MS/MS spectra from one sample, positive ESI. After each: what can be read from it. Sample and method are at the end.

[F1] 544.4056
MAJOR (over 20%) at m/z 117.0911 [C6H13O2+]	103.0754 [C5H11O2+]	161.1174 [C8H17O3+]	175.1331 [C9H19O3+]	115.0755 [C6H11O2+]	219.1595 [C11H23O4+].
MODERATE (5 to 20%) at m/z 101.0598 [C5H9O2+]	447.3469	233.1752 [C12H25O4+]	277.2005 [C14H29O5+]	527.3776 [C26H55O10+]	99.0805 [C6H11O+]	448.3516	101.0963 [C6H13O+].
MINOR (up to 5%) at m/z 131.0706 [C6H11O3+]	87.0443 [C4H7O2+].
Identity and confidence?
Likely formula C26H54O10 ([M+NH4]+, ion C26H58NO10+). RT 465 s.
Chance of each structure for C26H54O10 [M+NH4]+: CC(O)COC(C)COC(C)COC(C)COC(C)COC(C)COC(C)COC(C)COCCO (in silico) 15%; CCOCC(O)COC(C)COC(C)COC(C)COC(C)COC(C)COC(C)COC(C)CO 5%; CC(CO)OCC(C)OCC(C)OCC(C)OCC(C)OCC(C)OCC(C)OCC(C)OCCO (in silico) 5%; something else 75%

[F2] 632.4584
MAJOR (over 20%) at m/z 103.0754 [C5H11O2+]	89.0598 [C4H9O2+]	161.1172 [C8H17O3+]	117.0911 [C6H13O2+]	147.1017 [C7H15O3+]	101.0598 [C5H9O2+]	133.0860 [C6H13O3+].
MODERATE (5 to 20%) at m/z 115.0755 [C6H11O2+]	87.0442 [C4H7O2+]	205.1440 [C10H21O4+]	447.3471	219.1590 [C11H23O4+]	175.1330 [C9H19O3+]	191.1278 [C9H19O4+]	448.3492	177.1121 [C8H17O4+]	99.0805 [C6H11O+].
MINOR (up to 5%) at m/z 87.0806 [C5H11O+]	97.0650 [C6H9O+]	111.1167 [C8H15+].
Best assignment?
Likely formula C30H62O12 ([M+NH4]+, ion C30H66NO12+). RT 465 s.

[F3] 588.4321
MAJOR (over 20%) at m/z 103.0755 [C5H11O2+]	161.1176 [C8H17O3+]	89.0598 [C4H9O2+]	117.0912 [C6H13O2+]	101.0598 [C5H9O2+]	147.1017 [C7H15O3+].
MODERATE (5 to 20%) at m/z 205.1438 [C10H21O4+]	115.0756 [C6H11O2+]	219.1594 [C11H23O4+]	175.1331 [C9H19O3+]	447.3479	87.0442 [C4H7O2+].
MINOR (up to 5%) at m/z 263.1859 [C13H27O5+]	184.0734.
Which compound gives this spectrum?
Likely formula C28H58O11 ([M+NH4]+, ion C28H62NO11+). Likely class: Organooxygen compounds. RT 468 s.

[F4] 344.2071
MAJOR (over 20%) at m/z 165.0911 [C10H13O2+]	99.0805 [C6H11O+]	211.0968 [C11H15O4+]	225.1129 [C12H17O4+]	327.1819 [C17H27O6+].
MODERATE (5 to 20%) at m/z 207.1013	309.1742	179.1069 [C11H15O2+]	91.0544 [C7H7+]	193.0864	253.1073.
What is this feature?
Likely formula C17H26O6 ([M+NH4]+, ion C17H30NO6+). RT 468 s.

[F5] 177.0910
MAJOR (over 20%) at m/z 159.0807 [C11H11O+]	177.0911 [C11H13O2+ precursor].
MODERATE (5 to 20%) at m/z 131.0856 [C10H11+].
What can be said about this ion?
Composition C11H13O2+; not identified further. RT 473 s.

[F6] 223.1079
MAJOR (over 20%) at m/z 163.0869 [C9H11N2O+]	205.0977 [C11H13N2O2+]	223.1083 [C11H15N2O3+ precursor]	107.0856 [C8H11+]	93.0700 [C7H9+]	188.0946 [C11H12N2O+•]	135.1169 [C10H15+]	139.0755 [C8H11O2+].
MODERATE (5 to 20%) at m/z 163.1110	121.1013 [C9H13+]	109.1013 [C8H13+]	177.1279	191.0689	205.1219	195.1132 [C10H15N2O2+]	159.1171	206.1054 [C11H14N2O2+•]	125.0959 [C8H13O+]	149.1324	181.1223	177.0910	149.0235 [C8H5O3+]	167.0701 [C9H11O3+]	145.1014	153.1023 [C8H13N2O+]	95.0856 [C7H11+]	135.0916 [C8H11N2+]	81.0701 [C6H9+]	160.0999	149.0966 [C10H13O+]	97.0650 [C6H9O+]	97.0286 [C5H5O2+]	125.0601 [C7H9O2+]	178.1103	176.9807	121.0649 [C8H9O+].
What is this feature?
Likely formula C11H14N2O3 ([M+H]+, ion C11H15N2O3+). RT 473 s.

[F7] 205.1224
MAJOR (over 20%) at m/z 149.0599 [C9H9O2+]	85.0286 [C4H5O2+]	145.1013 [C11H13+]	149.0235	205.1224 [C13H17O2+ precursor]	187.1119 [C13H15O+].
MODERATE (5 to 20%) at m/z 121.0648 [C8H9O+]	121.1013 [C9H13+]	159.1170 [C12H15+].
What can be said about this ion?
Composition C13H17O2+; not identified further. RT 476 s.

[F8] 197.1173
MAJOR (over 20%) at m/z 179.1068 [C11H15O2+]	197.1162 [C11H17O3+ precursor]	165.0913 [C10H13O2+]	135.1169 [C10H15+]	107.0856 [C8H11+]	133.1013 [C10H13+]	161.0964 [C11H13O+].
MODERATE (5 to 20%) at m/z 137.0963 [C9H13O+]	109.1013 [C8H13+]	138.0663	137.0601 [C8H9O2+]	119.0858 [C9H11+]	93.0700 [C7H9+]	95.0857 [C7H11+]	105.0701 [C8H9+]	95.0494 [C6H7O+]	151.1115 [C10H15O+]	123.0800 [C8H11O+]	81.0698 [C6H9+]	91.0539 [C7H7+]	109.0644 [C7H9O+].
MINOR (up to 5%) at m/z 121.0644 [C8H9O+]	123.0436 [C7H7O2+]	123.1164 [C9H15+]	121.1008 [C9H13+].
What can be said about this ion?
Composition C11H17O3+; not identified further. Likely class: Benzofurans. RT 480 s.

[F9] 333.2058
MAJOR (over 20%) at m/z 333.2070 [C20H29O4+ precursor]	315.1951 [C20H27O3+]	287.2000 [C19H27O2+]	269.1900 [C19H25O+].
MODERATE (5 to 20%) at m/z 178.0500	277.1432 [C16H21O4+]	196.0608	215.1435 [C15H19O+]	231.1374 [C15H19O2+]	251.1792 [C19H23+]	297.1839	213.1274 [C15H17O+]	315.1369	227.1440 [C16H19O+]	199.1480 [C15H19+]	245.1539 [C16H21O2+]	211.1486 [C16H19+]	291.1573	287.1396	145.1017 [C11H13+]	209.1340	107.0861 [C8H11+]	159.1175 [C12H15+]	241.1961 [C18H25+]	93.0703 [C7H9+]	195.1180	197.1174 [C11H17O3+]	161.0967 [C11H13O+]	105.0703 [C8H9+]	121.1017 [C9H13+]	169.1016 [C13H13+]	259.1342.
MINOR (up to 5%) at m/z 95.0857 [C7H11+]	185.1338	135.0812 [C9H11O+]	157.1017 [C12H13+].
Identity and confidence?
Composition C20H29O4+; not identified further. RT 481 s.

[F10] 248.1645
MAJOR (over 20%) at m/z 248.1646 [C15H22NO2+ precursor]	230.1542 [C15H20NO+]	172.1123 [C12H14N+]	198.1277 [C14H16N+].
MODERATE (5 to 20%) at m/z 158.0967 [C11H12N+]	148.0758 [C9H10NO+]	212.1434 [C15H18N+]	120.0808 [C8H10N+]	186.1280 [C13H16N+]	157.0888 [C11H11N+•]	144.0808 [C10H10N+]	110.0603 [C6H8NO+]	132.0811 [C9H10N+]	145.0886	146.0965 [C10H12N+]	131.0729	188.1434 [C13H18N+]	121.1012 [C9H13+]	159.1044.
MINOR (up to 5%) at m/z 107.0730	213.1517	79.0545 [C6H7+]	150.0913 [C9H12NO+]	160.1119 [C11H14N+]	196.1113 [C14H14N+]	200.1434 [C14H18N+].
Best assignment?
Likely formula C15H21NO2 ([M+H]+, ion C15H22NO2+). RT 482 s.

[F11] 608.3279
MAJOR (over 20%) at m/z 149.0600 [C9H9O2+]	117.0547 [C5H9O3+].
MODERATE (5 to 20%) at m/z 91.0543 [C7H7+]	105.0336 [C7H5O+]	89.0598 [C4H9O2+].
Best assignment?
Likely formula C28H46O13 ([M+NH4]+, ion C28H50NO13+). RT 483 s.
Chance of each structure for C28H46O13 [M+NH4]+: COC(=O)COCCOCCOCCOCCOCCOCCOCCOCCOCCOC(=O)c1ccccc1 45%; O=C(O)CCOCCOCCOCCOCCOCCOCCOCCOCCOCCOC(=O)c1ccccc1 7%; COC(=O)COCCOCCOCCOCCOCCOCCOCCOCCOCCOc1ccc(C=O)cc1 4%; something else 44%

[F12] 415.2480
MAJOR (over 20%) at m/z 163.1119 [C11H15O+]	167.0704 [C9H11O3+]	223.1332 [C13H19O3+]	205.1225 [C13H17O2+].
MODERATE (5 to 20%) at m/z 125.0598 [C7H9O2+].
MINOR (up to 5%) at m/z 121.1013 [C9H13+]	145.1016 [C11H13+].
Identity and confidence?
Composition C25H35O5+; not identified further. RT 487 s.

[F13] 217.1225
MAJOR (over 20%) at m/z 175.1119 [C12H15O+]	157.1015 [C12H13+]	147.1168 [C11H15+]	79.0544 [C6H7+]	217.1234 [C14H17O2+ precursor].
MODERATE (5 to 20%) at m/z 145.1016 [C11H13+]	105.0701 [C8H9+]	171.1171 [C13H15+]	189.1274 [C13H17O+]	131.0859 [C10H11+]	159.1171 [C12H15+]	119.0857 [C9H11+]	81.0702 [C6H9+]	143.0859 [C11H11+]	97.0649 [C6H9O+]	147.0555	199.1123 [C14H15O+]	80.9481	95.0492 [C6H7O+]	161.0964 [C11H13O+]	93.0700 [C7H9+].
MINOR (up to 5%) at m/z 91.0545 [C7H7+]	159.0809 [C11H11O+].
Best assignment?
Composition C14H17O2+; not identified further. RT 487 s.

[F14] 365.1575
MAJOR (over 20%) at m/z 365.1569 [C17H26NaO7+ precursor]	305.1357 [C15H22NaO5+].
MODERATE (5 to 20%) at m/z 147.0807 [C10H11O+]	305.1739	177.0909 [C11H13O2+]	283.1551 [C15H23O5+]	151.0750 [C9H11O2+]	149.0961 [C10H13O+]	189.1278 [C13H17O+]	93.0700 [C7H9+]	107.0857 [C8H11+]	125.0963 [C8H13O+]	347.1849	231.1378 [C15H19O2+]	191.1063 [C12H15O2+].
MINOR (up to 5%) at m/z 79.0545 [C6H7+]	167.0709 [C9H11O3+]	121.0647 [C8H9O+]	199.0968 [C10H15O4+]	233.1174 [C14H17O3+]	121.1016 [C9H13+]	109.0653 [C7H9O+]	209.1170 [C12H17O3+]	123.0805 [C8H11O+]	145.1017 [C11H13+]	119.0854 [C9H11+]	109.1015 [C8H13+]	159.0807 [C11H11O+]	105.0698 [C8H9+]	137.0594 [C8H9O2+]	329.1756	81.0701 [C6H9+]	203.1069 [C13H15O2+]	135.0804 [C9H11O+]	133.1011 [C10H13+]	111.0810 [C7H11O+].
What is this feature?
Likely formula C17H26O7 ([M+Na]+, ion C17H26NaO7+). RT 488 s.

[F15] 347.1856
MAJOR (over 20%) at m/z 347.1837 [C20H27O5+ precursor]	227.1435 [C16H19O+]	151.0757 [C9H11O2+]	245.1528	269.1545 [C18H21O2+]	189.0909 [C12H13O2+].
MODERATE (5 to 20%) at m/z 185.1322 [C14H17+]	137.0960 [C9H13O+]	187.1118 [C13H15O+]	287.1639 [C18H23O3+]	109.0649 [C7H9O+]	109.1013 [C8H13+]	229.1221 [C15H17O2+]	81.0702 [C6H9+]	135.0805 [C9H11O+]	95.0856 [C7H11+]	105.0698 [C8H9+]	119.0857 [C9H11+]	160.0761	209.1320 [C16H17+]	189.1279 [C13H17O+]	145.1013 [C11H13+]	231.1019 [C14H15O3+]	329.1749 [C20H25O4+]	157.1020 [C12H13+]	121.0646 [C8H9O+]	97.0649 [C6H9O+]	171.1171 [C13H15+]	133.1008 [C10H13+]	203.1440 [C14H19O+]	203.1071 [C13H15O2+]	147.1171 [C11H15+]	147.0810 [C10H11O+]	107.0854 [C8H11+]	149.0968 [C10H13O+]	177.0915 [C11H13O2+].
Best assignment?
Composition C20H27O5+; not identified further. RT 493 s.

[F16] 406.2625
MAJOR (over 20%) at m/z 374.2367 [C19H36NO4S+]	328.2296 [C18H34NO2S+]	120.0116 [C3H6NO2S+].
MODERATE (5 to 20%) at m/z 122.0272 [C3H8NO2S+]	217.1949 [C16H25+]	97.1012 [C7H13+]	95.0857 [C7H11+]	83.0857 [C6H11+]	81.0701 [C6H9+]	235.2064 [C16H27O+]	109.1012 [C8H13+]	137.0957 [C9H13O+]	119.0855 [C9H11+]	107.0858 [C8H11+]	133.1011 [C10H13+].
MINOR (up to 5%) at m/z 267.1782	93.0701 [C7H9+].
Annotation?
Likely formula C20H39NO5S ([M+H]+, ion C20H40NO5S+). RT 493 s.

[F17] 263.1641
MAJOR (over 20%) at m/z 263.1639 [C16H23O3+ precursor].
MODERATE (5 to 20%) at m/z 245.1540 [C16H21O2+]	161.0960 [C11H13O+]	147.0806 [C10H11O+]	119.0859 [C9H11+]	121.1011 [C9H13+]	189.0911 [C12H13O2+]	203.1434 [C14H19O+]	207.1019 [C12H15O3+]	159.1174 [C12H15+]	135.0804 [C9H11O+]	203.1067 [C13H15O2+]	185.1327 [C14H17+]	245.1176.
MINOR (up to 5%) at m/z 123.0439 [C7H7O2+]	157.1016 [C12H13+]	105.0700 [C8H9+]	221.1171 [C13H17O3+]	133.1015 [C10H13+]	145.1011 [C11H13+]	143.0856 [C11H11+]	93.0702 [C7H9+]	199.1490 [C15H19+]	123.0805 [C8H11O+]	109.0649 [C7H9O+]	121.0648 [C8H9O+]	227.1441 [C16H19O+]	107.0857 [C8H11+]	171.1168 [C13H15+]	163.1117 [C11H15O+]	217.1227 [C14H17O2+]	137.0962 [C9H13O+]	95.0494 [C6H7O+]	125.0596 [C7H9O2+]	185.0965 [C13H13O+]	189.1268 [C13H17O+].
Which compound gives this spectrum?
Composition C16H23O3+; not identified further. RT 494 s.

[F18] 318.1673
MAJOR (over 20%) at m/z 318.1682 [C16H25NNaO4+ precursor]	258.1465 [C14H21NNaO2+].
MINOR (up to 5%) at m/z 277.1777	194.1540 [C12H20NO+]	91.0543 [C7H7+]	226.2156	152.1438 [C10H18N+].
Identity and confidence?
Likely formula C16H25NO4 ([M+Na]+, ion C16H25NNaO4+). RT 495 s.

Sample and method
Source: Pseudo-nitzschia delicatissima
MS platform: Q-Exactive
Preparation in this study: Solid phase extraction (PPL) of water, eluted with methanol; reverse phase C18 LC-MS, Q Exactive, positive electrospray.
Extract: unfiltered
Material: culture dissolved organic matter
Data set: Pseudonitzschia Metabolomes
Keywords: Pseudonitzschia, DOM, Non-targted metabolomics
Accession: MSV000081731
